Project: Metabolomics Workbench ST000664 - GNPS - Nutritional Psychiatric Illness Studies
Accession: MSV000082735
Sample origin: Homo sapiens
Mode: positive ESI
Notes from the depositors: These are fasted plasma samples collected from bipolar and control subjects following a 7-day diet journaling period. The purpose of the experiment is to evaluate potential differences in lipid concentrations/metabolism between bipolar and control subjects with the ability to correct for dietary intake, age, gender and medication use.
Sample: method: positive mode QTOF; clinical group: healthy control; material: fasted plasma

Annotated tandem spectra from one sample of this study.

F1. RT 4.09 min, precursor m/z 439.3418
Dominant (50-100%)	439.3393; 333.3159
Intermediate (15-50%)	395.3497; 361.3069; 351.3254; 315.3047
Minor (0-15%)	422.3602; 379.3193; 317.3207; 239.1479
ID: Likely formula C26H46O5 ([M+H]+, ion C26H47O5+).
Assigned peaks: m/z 315.3047 C23H39+ (loss of C3H8O5) | m/z 317.3207 C23H41+ (loss of C3H6O5) | m/z 333.3159 C23H41O+ (loss of C3H6O4) | m/z 351.3254 C23H43O2+ (loss of C3H4O3) | m/z 379.3193 C24H43O3+ (loss of C2H4O2) | m/z 395.3497 C25H47O3+ (loss of CO2) | m/z 439.3393 C26H47O5+ precursor
Candidates for C26H46O5 [M+H]+, with the chance of each: CCCCCCCCCCCCCCCCCC=C1CC(CO)(COC(C)=O)OC1=O, p=46% | something else, p=54%

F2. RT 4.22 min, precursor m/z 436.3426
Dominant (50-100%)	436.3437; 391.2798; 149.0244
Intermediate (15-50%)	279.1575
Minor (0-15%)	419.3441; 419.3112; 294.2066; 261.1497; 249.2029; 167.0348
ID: Likely formula C26H42O4 ([M+NH4]+, ion C26H46NO4+).
Assigned peaks: m/z 149.0244 C8H5O3+ | m/z 167.0348 C8H7O4+ | m/z 279.1575 C16H23O4+ (loss of C10H23N) | m/z 294.2066 C17H28NO3+ (loss of C9H18O) | m/z 436.3437 C26H46NO4+ precursor

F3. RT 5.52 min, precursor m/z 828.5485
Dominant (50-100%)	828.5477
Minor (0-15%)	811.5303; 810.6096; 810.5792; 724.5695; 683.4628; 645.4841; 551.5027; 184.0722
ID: Lipid: PC 40:9 (C48H78NO8P, [M+H]+).
Assigned peaks: m/z 551.5027 C35H67O4+ | m/z 811.5303 C48H76O8P+ (loss of NH3) | m/z 828.5477 C48H79NO8P+ precursor

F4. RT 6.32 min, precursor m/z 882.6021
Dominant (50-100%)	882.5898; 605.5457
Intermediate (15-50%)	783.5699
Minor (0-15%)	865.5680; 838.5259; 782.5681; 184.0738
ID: PI 36:1, C45H85O13P, [M+NH4]+; phosphatidylinositol by its class-specific fragments.

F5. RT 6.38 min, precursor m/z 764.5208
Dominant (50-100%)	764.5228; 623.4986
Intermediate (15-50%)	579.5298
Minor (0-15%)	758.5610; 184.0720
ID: Level 3: PE 38:6 | C43H74NO8P | [M+H]+. Sum composition; the individual chains are not resolved.

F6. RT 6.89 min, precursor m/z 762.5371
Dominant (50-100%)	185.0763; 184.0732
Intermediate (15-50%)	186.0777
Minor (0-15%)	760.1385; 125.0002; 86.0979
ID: ether phosphatidylcholine; PC O-36:7; C44H76NO7P; [M+H]+. Sum composition; the individual chains are not resolved.
Assigned peaks: m/z 125.0002 C2H6O4P+ | m/z 184.0732 C5H15NO4P+

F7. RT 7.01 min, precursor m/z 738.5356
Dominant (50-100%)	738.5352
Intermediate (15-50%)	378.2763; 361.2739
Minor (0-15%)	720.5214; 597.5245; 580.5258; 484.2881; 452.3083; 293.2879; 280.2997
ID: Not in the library, but it fragments like PE O-36:5 offset by +14.0157 = +CH2. So [M+H]+ of C42H76NO7P. The formula is firmer than the structure.
Assigned peaks: m/z 361.2739 C23H37O3+

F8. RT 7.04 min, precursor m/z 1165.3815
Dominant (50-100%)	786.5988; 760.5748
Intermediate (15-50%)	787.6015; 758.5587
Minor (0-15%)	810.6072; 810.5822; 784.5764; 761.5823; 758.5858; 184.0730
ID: Unknown.

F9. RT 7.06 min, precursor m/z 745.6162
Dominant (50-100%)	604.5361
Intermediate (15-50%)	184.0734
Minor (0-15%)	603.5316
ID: Likely formula C42H85N2O6P ([M+H]+, ion C42H86N2O6P+). Likely class: Sphingolipids.
Assigned peaks: m/z 184.0734 C5H15NO4P+

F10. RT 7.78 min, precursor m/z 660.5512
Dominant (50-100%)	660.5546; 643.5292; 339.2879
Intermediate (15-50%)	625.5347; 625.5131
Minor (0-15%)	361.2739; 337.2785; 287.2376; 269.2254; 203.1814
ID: Ion formula C41H74NO5+; adduct and structure open.
Assigned peaks: m/z 203.1814 C15H23+ | m/z 269.2254 C20H29+ | m/z 287.2376 C20H31O+ | m/z 339.2879 C21H39O3+ | m/z 361.2739 C23H37O3+ | m/z 643.5292 C41H71O5+ (loss of NH3) | m/z 660.5546 C41H74NO5+ precursor

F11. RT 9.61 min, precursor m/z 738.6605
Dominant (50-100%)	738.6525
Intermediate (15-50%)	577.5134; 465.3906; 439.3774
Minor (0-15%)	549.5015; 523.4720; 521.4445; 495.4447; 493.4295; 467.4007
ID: Formula only (level 4): ion C45H88NO6+; adduct uncertain.
Assigned peaks: m/z 439.3774 C27H51O4+ | m/z 493.4295 C31H57O4+ | m/z 495.4447 C31H59O4+ | m/z 523.4720 C33H63O4+

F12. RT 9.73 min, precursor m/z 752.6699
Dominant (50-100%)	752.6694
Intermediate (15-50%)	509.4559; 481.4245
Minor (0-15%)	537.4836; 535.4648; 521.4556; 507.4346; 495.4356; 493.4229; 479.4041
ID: Precursor ion composition C46H90NO6+; no structure assigned.
Assigned peaks: m/z 481.4245 C30H57O4+ | m/z 493.4229 C31H57O4+ | m/z 509.4559 C32H61O4+ | m/z 521.4556 C33H61O4+ | m/z 752.6694 C46H90NO6+ precursor

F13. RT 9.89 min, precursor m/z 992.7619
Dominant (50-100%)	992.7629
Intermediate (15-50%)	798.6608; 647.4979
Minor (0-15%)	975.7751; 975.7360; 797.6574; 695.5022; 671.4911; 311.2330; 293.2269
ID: The ion is best explained as C65H102NO6+.
Assigned peaks: m/z 293.2269 C22H29+ | m/z 695.5022 C47H67O4+ | m/z 797.6574 C58H85O+ (loss of C7H17NO5) | m/z 992.7629 C65H102NO6+ precursor

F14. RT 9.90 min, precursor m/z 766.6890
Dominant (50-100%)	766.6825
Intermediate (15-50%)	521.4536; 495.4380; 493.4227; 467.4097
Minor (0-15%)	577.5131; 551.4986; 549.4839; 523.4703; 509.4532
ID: Formula only (level 4): ion C47H92NO6+; adduct uncertain.
Assigned peaks: m/z 467.4097 C29H55O4+ | m/z 493.4227 C31H57O4+ | m/z 495.4380 C31H59O4+ | m/z 521.4536 C33H61O4+ | m/z 523.4703 C33H63O4+

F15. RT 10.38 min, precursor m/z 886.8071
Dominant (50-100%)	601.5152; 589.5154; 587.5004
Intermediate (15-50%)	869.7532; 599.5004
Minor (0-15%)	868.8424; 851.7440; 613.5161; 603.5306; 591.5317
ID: No annotation.

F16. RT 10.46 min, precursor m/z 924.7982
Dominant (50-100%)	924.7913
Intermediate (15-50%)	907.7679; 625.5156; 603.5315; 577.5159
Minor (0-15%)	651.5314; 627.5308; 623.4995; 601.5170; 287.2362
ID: Formula only (level 4): ion C59H106NO6+; adduct uncertain.
Assigned peaks: m/z 287.2362 C20H31O+ | m/z 577.5159 C37H69O4+ | m/z 601.5170 C39H69O4+ | m/z 603.5315 C39H71O4+ | m/z 625.5156 C41H69O4+ | m/z 651.5314 C43H71O4+

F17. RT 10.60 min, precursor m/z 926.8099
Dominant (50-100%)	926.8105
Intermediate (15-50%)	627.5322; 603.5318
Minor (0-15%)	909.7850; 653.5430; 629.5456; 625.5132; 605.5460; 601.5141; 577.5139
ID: Formula only (level 4): ion C59H108NO6+; adduct uncertain.
Assigned peaks: m/z 603.5318 C39H71O4+ | m/z 627.5322 C41H71O4+ | m/z 926.8105 C59H108NO6+ precursor

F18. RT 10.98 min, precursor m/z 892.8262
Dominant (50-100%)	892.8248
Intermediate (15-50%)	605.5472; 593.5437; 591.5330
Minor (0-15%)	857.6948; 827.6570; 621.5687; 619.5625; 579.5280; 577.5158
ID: Level 4: C56H110NO6+.
Assigned peaks: m/z 577.5158 C37H69O4+ | m/z 591.5330 C38H71O4+ | m/z 605.5472 C39H73O4+ | m/z 619.5625 C40H75O4+ | m/z 892.8248 C56H110NO6+ precursor

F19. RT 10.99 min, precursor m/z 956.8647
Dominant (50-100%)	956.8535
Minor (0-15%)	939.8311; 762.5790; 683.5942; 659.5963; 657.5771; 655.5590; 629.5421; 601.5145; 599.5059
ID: Ion formula C61H114NO6+; adduct and structure open.
Assigned peaks: m/z 599.5059 C39H67O4+ | m/z 659.5963 C43H79O4+ | m/z 683.5942 C45H79O4+

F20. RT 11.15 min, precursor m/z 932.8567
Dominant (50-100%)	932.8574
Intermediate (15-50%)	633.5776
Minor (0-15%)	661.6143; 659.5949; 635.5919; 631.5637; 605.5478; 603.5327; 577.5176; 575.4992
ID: Level 4: C59H114NO6+.
Assigned peaks: m/z 577.5176 C37H69O4+ | m/z 603.5327 C39H71O4+ | m/z 605.5478 C39H73O4+ | m/z 631.5637 C41H75O4+ | m/z 659.5949 C43H79O4+ | m/z 661.6143 C43H81O4+ | m/z 932.8574 C59H114NO6+ precursor

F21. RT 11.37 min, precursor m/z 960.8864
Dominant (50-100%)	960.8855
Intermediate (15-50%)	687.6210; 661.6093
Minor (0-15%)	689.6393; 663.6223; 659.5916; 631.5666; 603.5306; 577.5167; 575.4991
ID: Level 4: C61H118NO6+.
Assigned peaks: m/z 577.5167 C37H69O4+ | m/z 631.5666 C41H75O4+ | m/z 661.6093 C43H81O4+

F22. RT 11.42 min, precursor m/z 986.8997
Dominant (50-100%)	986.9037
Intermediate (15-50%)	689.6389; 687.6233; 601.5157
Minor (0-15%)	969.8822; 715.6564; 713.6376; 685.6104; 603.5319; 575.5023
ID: Precursor ion composition C63H120NO6+; no structure assigned.
Assigned peaks: m/z 575.5023 C37H67O4+ | m/z 601.5157 C39H69O4+ | m/z 603.5319 C39H71O4+ | m/z 685.6104 C45H81O4+ | m/z 715.6564 C47H87O4+ | m/z 969.8822 C63H117O6+ (loss of NH3) | m/z 986.9037 C63H120NO6+ precursor
